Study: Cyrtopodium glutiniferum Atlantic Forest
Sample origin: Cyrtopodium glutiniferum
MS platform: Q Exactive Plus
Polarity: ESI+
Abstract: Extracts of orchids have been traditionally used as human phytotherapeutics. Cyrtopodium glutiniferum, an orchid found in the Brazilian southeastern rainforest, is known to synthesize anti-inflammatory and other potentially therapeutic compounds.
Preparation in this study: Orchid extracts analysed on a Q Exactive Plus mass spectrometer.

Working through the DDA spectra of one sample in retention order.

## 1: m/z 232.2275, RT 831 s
(57.0709 2.4)[C4H9+] (70.0660 7.6) (71.0863 2.5)[C5H11+] (81.0342 1.9) (81.0705 1.5)[C6H9+] (88.0764 14.8) (91.0548 1.4) (102.0920 3.8) (105.0704 1.6) (106.0869 10.4) (119.0609 1.8) (119.0858 1.8) (131.0858 1.4) (145.1016 1.7) (173.0724 2.9) (173.0965 3.9) (174.1273 2.3) (185.0714 1.8) (187.0883 3.3) (214.2171 8.2)[C13H28NO+] (215.0845 9.3) (232.2278 100.0)[C13H30NO2+ precursor]
Composition C13H30NO2+; not identified further.

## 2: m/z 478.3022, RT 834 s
(81.0705 25.7)[C6H9+] (85.0291 36.5)[C4H5O2+] (95.0861 24.7)[C7H11+] (107.0498 38.9)[C7H7O+] (107.0860 21.1)[C8H11+] (109.0291 27.6)[C6H5O2+] (109.1014 22.8)[C8H13+] (119.0860 29.9)[C9H11+] (127.0393 51.1)[C6H7O3+] (133.1017 26.3)[C10H13+] (135.1174 30.8)[C10H15+] (147.1171 19.8)[C11H15+] (150.0779 78.8)[C5H12NO4+] (187.0602 34.0)[C8H11O5+] (203.1803 100.0)[C15H23+] (205.0710 82.3)[C8H13O6+] (221.1907 46.2)[C15H25O+] (332.2205 79.1) (333.2039 41.8) (351.2157 59.8) (462.2470 23.8) (478.3026 54.4)[C23H44NO9+ precursor]
Composition C23H44NO9+; not identified further.

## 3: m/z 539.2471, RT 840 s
(54.0760 0.5) (70.0658 0.9) (107.0497 0.9) (123.0804 0.7) (131.0493 4.4)[C9H7O+] (137.0599 3.1)[C8H9O2+] (140.0681 1.3) (151.0756 1.0)[C9H11O2+] (167.0698 0.9) (244.8165 0.7) (259.7859 0.8) (277.1771 3.7) (285.0588 1.5)[C10H14NaO8+] (289.0536 1.2)[C9H14NaO9+] (303.0698 23.1)[C10H16NaO9+] (304.0709 1.7) (442.8317 0.7) (469.2040 1.5) (495.2546 1.0) (521.2351 6.3) (522.2401 1.5) (539.2461 100.0)[C25H40NaO11+ precursor]
C25H40NaO11+; most likely C25H40O11 as [M+Na]+. No structure assigned.

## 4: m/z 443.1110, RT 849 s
(66.9391 0.8) (72.0815 1.2) (73.0290 0.9)[C3H5O2+] (73.9608 0.8) (103.0466 1.0) (133.8311 0.9) (157.0652 16.2)[C11H9O+] (228.1386 2.1) (256.1345 7.2) (311.8124 0.9) (443.1113 100.0)[C21H24KO8+ precursor]
C21H24KO8+; most likely C21H24O8 as [M+K]+. No structure assigned. Another ion of the same compound would help confirm this.

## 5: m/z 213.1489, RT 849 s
(55.0552 12.2)[C4H7+] (67.0551 28.6)[C5H7+] (79.0550 37.6)[C6H7+] (81.0706 69.0)[C6H9+] (83.0863 15.0)[C6H11+] (88.0764 66.5) (91.0548 15.3)[C7H7+] (93.0706 90.1)[C7H9+] (95.0862 85.0)[C7H11+] (107.0862 30.6)[C8H11+] (109.1018 12.1)[C8H13+] (121.0654 26.4) (121.1018 13.7)[C9H13+] (125.0604 13.0)[C7H9O2+] (133.1017 16.8)[C10H13+] (135.0807 18.6)[C9H11O+] (135.1173 100.0)[C10H15+] (136.1208 15.5) (149.1328 18.8)[C11H17+] (159.1171 15.7)[C12H15+] (177.1279 46.6)[C12H17O+] (195.1385 18.4)[C12H19O2+]
Composition C12H21O3+; not identified further.
Possible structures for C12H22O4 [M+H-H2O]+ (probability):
Dodecanedioic acid, O=C(O)CCCCCCCCCCC(=O)O 0.13
none of these 0.87

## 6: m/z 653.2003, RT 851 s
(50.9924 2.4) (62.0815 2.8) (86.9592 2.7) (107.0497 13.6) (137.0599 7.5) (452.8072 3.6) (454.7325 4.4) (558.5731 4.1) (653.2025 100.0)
Unknown.

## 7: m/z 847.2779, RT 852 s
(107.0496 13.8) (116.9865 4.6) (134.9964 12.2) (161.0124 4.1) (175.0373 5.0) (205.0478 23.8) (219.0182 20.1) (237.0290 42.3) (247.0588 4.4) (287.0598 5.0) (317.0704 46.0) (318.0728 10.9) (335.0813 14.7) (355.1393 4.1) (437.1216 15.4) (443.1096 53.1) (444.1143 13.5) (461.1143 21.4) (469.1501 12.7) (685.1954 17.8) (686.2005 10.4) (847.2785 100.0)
Not annotated.

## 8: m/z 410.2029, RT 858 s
(55.0187 8.5)[C3H3O+] (69.0343 24.7)[C4H5O+] (73.0293 10.5)[C3H5O2+] (81.0343 26.0)[C5H5O+] (85.0292 100.0)[C4H5O2+] (87.0084 36.8)[C3H3O3+] (97.0291 54.8)[C5H5O2+] (99.0449 20.8)[C5H7O2+] (105.0189 71.1)[C3H5O4+] (108.0451 10.3) (109.0291 35.5)[C6H5O2+] (117.0189 5.5)[C4H5O4+] (127.0395 98.0)[C6H7O3+] (128.0428 6.5) (129.0188 6.2)[C5H5O4+] (145.0500 48.2)[C6H9O4+] (159.0293 27.7)[C6H7O5+] (213.0408 8.7)[C9H9O6+] (231.0504 31.4) (248.0775 10.0)[C9H14NO7+] (249.0609 11.6)[C9H13O8+] (351.2146 5.0)
C17H32NO10+; most likely C17H28O10 as [M+NH4]+. No structure assigned.
Possible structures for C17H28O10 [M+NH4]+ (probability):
CCCCCCCC(=O)OC1OC(COC(=O)CC(=O)O)C(O)C(O)C1O (in silico) 0.19
none of these 0.81

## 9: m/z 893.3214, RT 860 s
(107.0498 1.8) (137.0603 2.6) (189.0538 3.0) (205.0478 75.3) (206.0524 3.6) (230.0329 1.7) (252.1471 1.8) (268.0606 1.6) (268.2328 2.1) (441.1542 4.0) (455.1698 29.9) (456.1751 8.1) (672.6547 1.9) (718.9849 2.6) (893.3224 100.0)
No annotation.

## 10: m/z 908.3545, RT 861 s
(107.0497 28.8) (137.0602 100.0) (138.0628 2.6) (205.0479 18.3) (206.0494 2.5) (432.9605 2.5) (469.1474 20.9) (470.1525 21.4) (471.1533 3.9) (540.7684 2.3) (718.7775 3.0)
Unassigned.

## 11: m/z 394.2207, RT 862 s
(69.0706 4.4)[C5H9+] (74.0608 2.6)[C3H8NO+] (79.0549 1.6)[C6H7+] (81.0705 4.3)[C6H9+] (85.0291 1.9)[C4H5O2+] (93.0704 1.5)[C7H9+] (97.0653 1.7)[C6H9O+] (100.0762 1.5)[C5H10NO+] (102.0554 4.9)[C4H8NO2+] (105.0703 1.6)[C8H9+] (107.0861 1.8)[C8H11+] (119.0861 2.0)[C9H11+] (120.0662 5.1)[C4H10NO3+] (123.0805 1.7)[C8H11O+] (289.1787 14.1)[C16H26NaO3+] (290.1825 1.6) (307.1879 6.3) (332.2204 5.1)[C18H31NNaO3+] (376.2067 7.4) (376.2498 5.7) (377.2112 1.6) (394.2207 100.0)[C19H33NNaO6+ precursor]
C19H33NNaO6+; most likely C19H33NO6 as [M+Na]+. No structure assigned.

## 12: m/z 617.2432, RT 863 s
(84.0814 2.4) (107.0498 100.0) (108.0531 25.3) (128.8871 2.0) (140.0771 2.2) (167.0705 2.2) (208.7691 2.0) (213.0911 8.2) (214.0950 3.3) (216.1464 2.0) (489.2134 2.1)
Not annotated.
